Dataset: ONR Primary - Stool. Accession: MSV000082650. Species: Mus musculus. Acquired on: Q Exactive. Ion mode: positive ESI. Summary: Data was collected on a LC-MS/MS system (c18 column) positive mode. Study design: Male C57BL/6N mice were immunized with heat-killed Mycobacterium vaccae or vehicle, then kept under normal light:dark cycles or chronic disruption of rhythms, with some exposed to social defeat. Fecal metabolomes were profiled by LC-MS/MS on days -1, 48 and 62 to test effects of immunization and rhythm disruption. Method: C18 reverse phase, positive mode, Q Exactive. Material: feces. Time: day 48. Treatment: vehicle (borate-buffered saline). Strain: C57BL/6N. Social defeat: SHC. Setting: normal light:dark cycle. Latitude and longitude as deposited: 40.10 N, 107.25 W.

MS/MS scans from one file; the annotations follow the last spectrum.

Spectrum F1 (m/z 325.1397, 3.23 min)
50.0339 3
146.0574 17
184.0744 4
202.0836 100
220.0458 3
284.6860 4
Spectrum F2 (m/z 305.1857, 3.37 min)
95.0854 5 C7H11+
108.0806 4 C7H10N+ (C10H15NO3 lost)
120.0806 2
124.0755 6 C7H10NO+ (C10H15NO2 lost)
126.0912 2
138.0911 15 C8H12NO+ (C9H13NO2 lost)
166.0859 16 C9H12NO2+ (C8H13NO lost)
180.1018 100 C10H14NO2+ (C7H11NO lost)
181.1051 5
245.1283 11 C14H17N2O2+ (C3H8O lost)
245.1654 12 C15H21N2O+ (C2H4O2 lost)
287.1378 17
305.1837 7 precursor
Spectrum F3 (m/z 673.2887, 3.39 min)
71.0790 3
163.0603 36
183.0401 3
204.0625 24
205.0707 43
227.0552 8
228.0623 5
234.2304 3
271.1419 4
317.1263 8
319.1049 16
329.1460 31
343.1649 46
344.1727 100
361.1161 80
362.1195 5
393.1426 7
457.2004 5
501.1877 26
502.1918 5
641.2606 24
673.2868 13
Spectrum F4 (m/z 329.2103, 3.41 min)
81.0698 8 C6H9+
91.0542 7 C7H7+
95.0855 6 C7H11+
105.0698 10 C8H9+
107.0857 8 C8H11+
119.0855 9 C9H11+
121.1009 8 C9H13+
131.0855 8 C10H11+ (C11H18O3 lost)
133.1010 7 C10H13+ (C11H16O3 lost)
145.1012 20 C11H13+ (C10H16O3 lost)
147.1165 22 C11H15+ (C10H14O3 lost)
159.0806 34 C11H11O+ (C10H18O2 lost)
159.1162 29 C12H15+ (C9H14O3 lost)
173.1323 21 C13H17+ (C8H12O3 lost)
251.1803 6
253.1946 20 C19H25+ (C2H4O3 lost)
265.1942 19 C20H25+ (CH2O2 + H2O lost)
283.1652 8
283.2021 6
311.1666 8
311.1994 46 C21H27O2+ (H2O lost)
329.2110 100 precursor
Spectrum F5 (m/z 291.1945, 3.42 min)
67.0545 7 C5H7+
69.0703 5 C5H9+
81.0699 18 C6H9+
93.0699 7 C7H9+ (C11H18O3 lost)
95.0493 7 C6H7O+ (C12H20O2 lost)
95.0854 13 C7H11+ (C11H16O3 lost)
105.0696 12 C8H9+ (C10H18O3 lost)
107.0491 6 C7H7O+ (C11H20O2 lost)
107.0854 13 C8H11+ (C10H16O3 lost)
119.0854 16 C9H11+ (C9H16O3 lost)
121.0646 7 C8H9O+ (C10H18O2 lost)
121.1010 6 C9H13+ (C9H14O3 lost)
123.0802 8 C8H11O+ (C10H16O2 lost)
133.1006 5 C10H13+ (C8H14O3 lost)
135.0802 14 C9H11O+ (C9H16O2 lost)
145.1010 14 C11H13+ (C7H14O3 lost)
147.0807 8 C10H11O+ (C8H16O2 lost)
149.0961 25 C10H13O+ (C8H14O2 lost)
163.1115 7 C11H15O+ (C7H12O2 lost)
166.0863 16
273.1854 30 C18H25O2+ (H2O lost)
291.1949 100 precursor
Spectrum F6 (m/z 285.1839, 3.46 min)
51.9657 5
54.0180 6
93.1099 7
96.0338 8
129.9859 8
131.0851 9 C10H11+ (C9H14O2 lost)
133.1009 8 C10H13+ (C9H12O2 lost)
159.1167 11 C12H15+ (C7H10O2 lost)
171.1167 8 C13H15+ (C6H10O2 lost)
197.1308 13
239.1795 18 C18H23+ (CH2O2 lost)
257.1891 12 C18H25O+ (CO lost)
267.1739 37 C19H23O+ (H2O lost)
285.1857 100 precursor
Spectrum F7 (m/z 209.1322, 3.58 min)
79.0546 1 C6H7+ (C10H10 lost)
81.0698 1 C6H9+ (C10H8 lost)
95.0855 2 C7H11+ (C9H6 lost)
107.0856 1 C8H11+ (C8H6 lost)
135.1168 1
149.0601 2
149.0960 2
163.1115 2
165.9643 1
167.0856 6 C13H11+ (C3H6 lost)
179.0856 8 C14H11+ (C2H6 lost)
180.1019 2
181.1013 4 C14H13+ (C2H4 lost)
186.0438 1
192.1031 1
194.1089 17 C15H14+•
206.7878 1
209.1326 100 precursor
Spectrum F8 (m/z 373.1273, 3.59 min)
253.0873 2
271.0967 12 C16H15O4+ (C4H6O3 lost)
281.0808 19 C17H13O4+ (C3H8O3 lost)
285.1123 5 C17H17O4+ (C3H4O3 lost)
298.0826 5
313.1062 86 C18H17O5+ (C2H4O2 lost)
314.1107 5
355.1176 100 C20H19O6+ (H2O lost)
356.1217 5
373.1289 5 precursor
Spectrum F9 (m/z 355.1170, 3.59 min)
76.8938 4
78.9206 4
81.0700 5 C6H9+
91.9123 5
95.0848 4 C7H11+
119.0852 6 C9H11+
126.0218 10
145.1015 8 C11H13+
173.1325 4
187.1482 4
211.1479 19
229.1590 8
230.1619 6
271.0958 20 C16H15O4+ (C4H4O2 lost)
281.0801 27 C17H13O4+ (C3H6O2 lost)
312.1384 4
313.1066 82 C18H17O5+ (C2H2O lost)
337.2517 5
355.1176 100 precursor
Spectrum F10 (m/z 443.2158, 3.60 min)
72.0809 4
95.0855 2
137.0595 3
145.0280 26 C9H5O2+
177.0545 100 C10H9O3+
178.0577 3
250.1437 13 C14H20NO3+ (C10H11NO3 lost)
266.3049 3
267.1701 27 C14H23N2O3+ (C10H8O3 lost)
Spectrum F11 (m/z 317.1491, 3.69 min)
72.9132 2
91.9124 3
94.0649 10 C6H8N+
107.0854 3
112.9872 3
136.0758 5 C8H10NO+ (C9H11NO3 lost)
148.0752 21 C9H10NO+ (C8H11NO3 lost)
153.0901 3
154.0857 20 C8H12NO2+ (C9H9NO2 lost)
155.8396 2
166.0862 100 C9H12NO2+ (C8H9NO2 lost)
299.1376 3
Spectrum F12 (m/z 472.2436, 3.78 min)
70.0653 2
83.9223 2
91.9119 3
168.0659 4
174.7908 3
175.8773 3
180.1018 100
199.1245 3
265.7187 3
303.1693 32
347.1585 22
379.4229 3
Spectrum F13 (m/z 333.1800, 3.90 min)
95.0855 3
162.0912 8 C10H12NO+ (C8H13NO3 lost)
205.1130 4
227.1187 5 C14H15N2O+ (C4H10O3 lost)
243.1489 5 C15H19N2O+ (C3H6O3 lost)
245.1284 4 C14H17N2O2+ (C4H8O2 lost)
257.1646 100 C16H21N2O+ (C2H4O3 lost)
257.1905 4
260.1521 4
287.1387 4
301.1547 28 C17H21N2O3+ (CH4O lost)
302.1609 13
333.1767 44
Spectrum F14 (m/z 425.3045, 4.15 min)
67.0545 14 C5H7+
78.8803 13
95.0855 35 C7H11+
105.0698 22 C8H9+
107.0854 33 C8H11+
109.1010 22 C8H13+
119.0857 69 C9H11+
121.1011 26 C9H13+
133.1014 30 C10H13+
145.1019 25 C11H13+
147.1166 27 C11H15+
159.1170 72 C12H15+
161.1328 26 C12H17+
171.1165 21 C13H15+
173.1324 100 C13H17+
175.1482 17 C13H19+
187.1481 19 C14H19+
189.1628 20 C14H21+
385.7030 16
425.3036 81 precursor
Spectrum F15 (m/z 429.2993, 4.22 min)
81.0698 45 C6H9+
93.0697 26 C7H9+
95.0856 85 C7H11+
107.0855 54 C8H11+
109.1013 22 C8H13+
115.0389 23 C5H7O3+
119.0855 46 C9H11+
121.1013 62 C9H13+
123.0802 72 C8H11O+
133.1011 50 C10H13+
135.1166 21 C10H15+
145.1013 22 C11H13+
147.1165 26 C11H15+
159.1169 72 C12H15+
161.1329 51 C12H17+
173.1325 41 C13H17+
175.1123 22 C12H15O+
229.1583 30 C16H21O+
301.2150 26 C20H29O2+ (C7H12O2 lost)
319.2267 54 C20H31O3+ (C7H10O lost)
393.2788 67 C27H37O2+ (2 H2O lost)
411.2888 100 C27H39O3+ (H2O lost)
Spectrum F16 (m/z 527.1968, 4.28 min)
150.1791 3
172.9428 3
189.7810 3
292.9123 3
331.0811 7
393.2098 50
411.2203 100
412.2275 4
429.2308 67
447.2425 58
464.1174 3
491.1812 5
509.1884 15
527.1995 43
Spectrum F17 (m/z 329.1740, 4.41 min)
67.0542 4 C5H7+
73.0719 4
121.0862 4 C5H13O3+
133.0645 6 C9H9O+ (C11H16O3 lost)
149.9296 4
189.0914 7 C12H13O2+ (C8H12O2 lost)
226.0338 7
227.1072 19 C15H15O2+ (C5H10O2 lost)
237.1645 44 C18H21+ (C2H4O4 lost)
283.1684 100 C19H23O2+ (CH2O2 lost)
301.1790 7 C19H25O3+ (CO lost)
Spectrum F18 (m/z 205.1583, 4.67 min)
69.0701 9 C5H9+ (C9H12O lost)
79.0542 15 C6H7+ (C8H14O lost)
81.0700 42 C6H9+ (C8H12O lost)
91.0541 20 C7H7+ (C7H14O lost)
93.0699 40 C7H9+ (C7H12O lost)
95.0853 33 C7H11+ (C7H10O lost)
105.0698 100 C8H9+ (C6H12O lost)
107.0854 42 C8H11+ (C6H10O lost)
113.9633 8
117.0698 27 C9H9+ (C5H12O lost)
119.0854 53 C9H11+ (C5H10O lost)
121.1007 29 C9H13+ (C5H8O lost)
131.0856 51 C10H11+ (C4H10O lost)
133.1010 49 C10H13+ (C4H8O lost)
135.1168 15 C10H15+ (C4H6O lost)
145.1009 96 C11H13+ (C3H8O lost)
147.1166 35 C11H15+ (C3H6O lost)
159.1166 57 C12H15+ (C2H6O lost)
161.1322 45 C12H17+ (C2H4O lost)
177.1633 26 C13H21+ (CO lost)
187.1479 82 C14H19+ (H2O lost)
205.1586 99 precursor
Spectrum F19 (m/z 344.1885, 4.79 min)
57.0703 7 C4H9+
67.0546 6 C5H7+
71.0858 7 C5H11+
81.0700 15 C6H9+
88.0395 6 C3H6NO2+
93.0696 6 C7H9+
95.0854 20 C7H11+
96.0446 28 C5H6NO+
99.0261 7 C5H7S+
110.0601 15 C6H8NO+
122.0269 8 C3H8NO2S+
139.0215 7 C7H7OS+
155.1431 27 C10H19O+ (C7H11NO3S lost)
212.1460 6 C12H22NS+ (C5H8O4 lost)
222.1852 78 C14H24NO+ (C3H6O3S lost)
223.1693 27 C14H23O2+ (C3H7NO2S lost)
239.1461 29 C14H23OS+ (C3H7NO3 lost)
240.1960 45 C14H26NO2+ (C3H4O2S lost)
258.1519 17 C13H24NO2S+ (C4H6O2 lost)
280.1731 7 C16H26NOS+ (CH2O2 + H2O lost)
298.1834 8 C16H28NO2S+ (CH2O2 lost)
344.1887 100 precursor
Spectrum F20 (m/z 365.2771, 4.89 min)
65.0386 1
69.0698 2
91.9129 2
126.0525 54 C4H9NNaO2+
155.8232 2
240.2319 31 C15H30NO+ (C4H8NNaO2 lost)
254.0993 2
262.2136 46 C15H29NNaO+ (C4H9NO2 lost)
307.2717 53 C17H36N2NaO+ (C2H2O2 lost)
308.2751 3
365.2776 100 precursor
Spectrum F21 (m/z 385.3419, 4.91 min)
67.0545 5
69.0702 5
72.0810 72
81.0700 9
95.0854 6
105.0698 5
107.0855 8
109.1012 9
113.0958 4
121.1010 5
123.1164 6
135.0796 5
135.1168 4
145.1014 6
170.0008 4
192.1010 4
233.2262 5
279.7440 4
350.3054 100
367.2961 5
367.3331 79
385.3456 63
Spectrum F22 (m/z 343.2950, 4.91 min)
81.0702 4
95.0854 11 C7H11+
101.0596 2
105.0695 3
107.0854 4
109.1011 4
119.0851 3
121.1010 4
133.1011 4 C10H13+
135.1170 7 C10H15+
145.1014 3
147.1168 8 C11H15+ (C8H24N2O3 lost)
149.1328 7 C11H17+ (C8H22N2O3 lost)
157.1009 3
159.1167 4 C12H15+ (C7H24N2O3 lost)
161.1324 8 C12H17+ (C7H22N2O3 lost)
201.1631 2
213.1655 3
235.1693 3
240.2320 100 C15H30NO+ (C4H9NO2 lost)
241.2358 4
325.2155 7
Spectrum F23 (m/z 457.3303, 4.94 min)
81.0699 26 C6H9+
95.0855 67 C7H11+
105.0699 27 C8H9+
107.0854 51 C8H11+
109.1010 37 C8H13+
119.0854 56 C9H11+
121.1011 38 C9H13+
133.1013 44 C10H13+
145.1011 45 C11H13+
147.1167 51 C11H15+
159.1169 43 C12H15+
161.1326 54 C12H17+
163.1481 35 C12H19+
173.1326 61 C13H17+
175.1481 68 C13H19+
187.1481 100 C14H19+
189.1635 55 C14H21+
199.1480 33 C15H19+
201.1635 54 C15H21+
233.1535 56 C15H21O2+
439.3207 27 C29H43O3+ (H2O lost)
457.3334 29 precursor
Spectrum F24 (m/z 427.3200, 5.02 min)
81.0699 32 C6H9+
95.0855 46 C7H11+
107.0853 31 C8H11+
109.0646 20 C7H9O+
109.1011 26 C8H13+
119.0854 37 C9H11+
121.1011 33 C9H13+
123.0803 64 C8H11O+
133.1011 38 C10H13+
135.1168 29 C10H15+
145.1008 24 C11H13+
147.1167 29 C11H15+
149.1325 26 C11H17+
159.1168 32 C12H15+
161.1324 77 C12H17+
173.1323 58 C13H17+
175.1480 34 C13H19+
177.1275 42 C12H17O+
187.1481 26 C14H19+
189.1637 32 C14H21+
409.3095 39 C28H41O2+ (H2O lost)
427.3203 100 precursor
Spectrum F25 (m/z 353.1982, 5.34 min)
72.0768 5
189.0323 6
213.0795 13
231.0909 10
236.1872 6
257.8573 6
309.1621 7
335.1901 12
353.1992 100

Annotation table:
F1 (325.1397): Unknown.
F2 (305.1857): The ion is C17H25N2O3+. (p = 0.98)
F3 (673.2887): Unknown.
F4 (329.2103): The ion is C21H29O3+.
Ranked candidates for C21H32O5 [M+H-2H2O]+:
- Tetrahydrocortisone, CC12CCC(O)CC1CCC1C2C(=O)CC2(C)C1CCC2(O)C(=O)CO (10%)
- none of these (90%)
F5 (291.1945): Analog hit: FA 18:2;O3 | [M+H-2H2O]+ | delta -2.0157 | -H2. That gives C18H27O3+. The formula is firmer than the structure.
F6 (285.1839): The ion is C19H25O2+. (p = 0.96).
Ranked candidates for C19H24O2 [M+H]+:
- C=C1CC2(C)C(=O)CCC2C2CCC3=CC(=O)CCC3C12 (8%)
- CC12C=CC=C1C1CCC3C(=O)CCC(=O)C3(C)C1CC2 (6%)
- none of these (86%)
F7 (209.1322): The ion is C16H17+.
F8 (373.1273): Likely formula C20H20O7 ([M+H]+, ion C20H21O7+).
F9 (355.1170): Ion formula probably C20H19O6+.
F10 (443.2158): The ion is C24H31N2O6+. Class: Cinnamic acids and derivatives.
F11 (317.1491): Likely formula C17H20N2O4 ([M+H]+, ion C17H21N2O4+).
F12 (472.2436): No annotation.
F13 (333.1800): Likely formula C18H24N2O4 ([M+H]+, ion C18H25N2O4+).
F14 (425.3045): The ion is C28H41O3+. (p = 1.00)
F15 (429.2993): The ion is C27H41O4+.
F16 (527.1968): No annotation.
F17 (329.1740): The ion is C20H25O4+.
F18 (205.1583): The ion is C14H21O+.
F19 (344.1885): Likely formula C17H29NO4S ([M+H]+, ion C17H30NO4S+). Class: Carboxylic acids and derivatives.
F20 (365.2771): Lauramidopropyl betaine, CCCCCCCCCCCC(=O)NCCC[N+](C)(C)CC(=O)[O-] or a close isomer (C19H38N2O3, [M+Na]+). Class: Carboxylic acids and derivatives.
Ranked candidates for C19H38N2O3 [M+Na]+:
- Lauramidopropyl betaine, CCCCCCCCCCCC(=O)NCCC[N+](C)(C)CC(=O)[O-] (94%)
- none of these (6%)
F21 (385.3419): Unassigned.
F22 (343.2950): The ion is C19H39N2O3+. Class: Carboxylic acids and derivatives. (p = 1.00)
F23 (457.3303): Level 3: related to the [M+H]+ ion of Platanic acid, CC(=O)C1CCC2(C(=O)O)CCC3(C)C(CCC4C5(C)CCC(O)C(C)(C)C5CCC43C)C12, with -H2 (-2.0157 Da). Formula C29H44O4, [M+H]+. Probably two fewer hydrogens (one more ring or double bond); the site is not known. The scaffold is a hypothesis.
F24 (427.3200): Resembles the [M+H]+ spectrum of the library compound (COC(=O)C1(C)CCC2(C)CCC3(C)C(=C2C1)CC(=O)C1C2(C)CCC(=O)C(C)(C)C2CCC13C, m/z 483.3469); the precursor differs by -C3H4O. So [M+H]+ of C28H42O3. Treat the relationship as a lead only.
F25 (353.1982): Not annotated.
